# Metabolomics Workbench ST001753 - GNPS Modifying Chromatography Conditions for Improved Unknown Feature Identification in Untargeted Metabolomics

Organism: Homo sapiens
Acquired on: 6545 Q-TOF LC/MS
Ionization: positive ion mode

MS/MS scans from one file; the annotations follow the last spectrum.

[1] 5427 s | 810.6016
TALL [> 40 %]	184.072 [C5H15NO4P+] 810.598 [C46H85NO8P+ (precursor)]
SHORT [≤ 10 %]	86.097 [C5H12N+] 125.000
[2] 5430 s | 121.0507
TALL [> 40 %]	121.051 [C5H5N4+ (precursor)] 94.040 [C4H4N3+ (HCN lost)]
MEDIUM [10–40 %]	67.029 [C3H3N2+ (C2H2N2 lost)]
SHORT [≤ 10 %]	52.019 [C3H2N+ (C2H3N3 lost)] 40.018 [C2H2N+ (C3H3N3 lost)] 43.030
[3] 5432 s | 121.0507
TALL [> 40 %]	121.051 [C5H5N4+ (precursor)] 94.040 [C4H4N3+ (HCN lost)]
MEDIUM [10–40 %]	67.030 [C3H3N2+ (C2H2N2 lost)]
SHORT [≤ 10 %]	52.019 [C3H2N+ (C2H3N3 lost)] 43.029
[4] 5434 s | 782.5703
TALL [> 40 %]	782.567 [C42H82NNaO8P+ (precursor)]
MEDIUM [10–40 %]	723.490 [C39H73NaO8P+ (C3H9N lost)] 146.980
SHORT [≤ 10 %]	599.497 95.085 [C7H11+] 577.509 184.070 86.097 [C5H12N+] 361.273 724.499 600.217 723.785 71.073 113.095 [C7H13O+]
[5] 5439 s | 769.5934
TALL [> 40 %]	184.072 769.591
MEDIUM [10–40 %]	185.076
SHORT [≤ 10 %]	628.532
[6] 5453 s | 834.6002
TALL [> 40 %]	184.073 [C5H15NO4P+] 834.600 [C48H85NO8P+ (precursor)]
SHORT [≤ 10 %]	98.987
[7] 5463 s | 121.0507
TALL [> 40 %]	121.051 [C5H5N4+ (precursor)] 94.040 [C4H4N3+ (HCN lost)]
MEDIUM [10–40 %]	67.029 [C3H3N2+ (C2H2N2 lost)]
SHORT [≤ 10 %]	43.029 52.018 [C3H2N+ (C2H3N3 lost)] 53.013 66.022
[8] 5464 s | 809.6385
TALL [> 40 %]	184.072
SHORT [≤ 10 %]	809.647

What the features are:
1 (810.6016): Level 3: PC 38:4 | C46H84NO8P | [M+H]+. Only the total of carbons and double bonds is known.
2 (121.0507): [M+H]+, C5H4N4, c1ncc2nc[nH]c2n1, Purine [level 2]
3 (121.0507): [M+H]+, C5H4N4, [nH]1cnc2cncnc12, Purine [level 2]. Compound class: Organoheterocyclic compounds > Imidazopyrimidines.
4 (782.5703): Lipid PC 34:1 (C42H82NO8P, [M+Na]+); chains and positions are not fixed.
5 (769.5934): Unknown.
6 (834.6002): Ion C48H85NO8P+, likely [M+H]+ of C48H84NO8P; structure open.
7 (121.0507): Level 2: Purine | C5H4N4 | [M+H]+ | c1ncnc2[nH]cnc12
8 (809.6385): No confident match or formula.
